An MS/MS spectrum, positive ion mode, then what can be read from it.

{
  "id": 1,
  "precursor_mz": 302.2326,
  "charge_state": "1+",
  "peaks": [[84.085,45],[85.029,545,"C4H5O2+"],[159.117,37,"C12H15+"],[181.126,32],[198.067,33],[243.157,159],[266.188,33],[267.188,41],[283.211,35],[302.233,999,"C16H32NO4+ precursor"]]
}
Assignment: Ion formula C16H32NO4+; adduct and structure open. (p = 0.96). Retention 4.1 min.

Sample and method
Sample origin: Homo sapiens
Mass spectrometer: maXis
Study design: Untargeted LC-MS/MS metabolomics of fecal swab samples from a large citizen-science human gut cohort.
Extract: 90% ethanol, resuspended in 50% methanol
Material: feces
Clinical group: unhealthy (not otherwise specified)
Data set: AmericanGut3K dataset
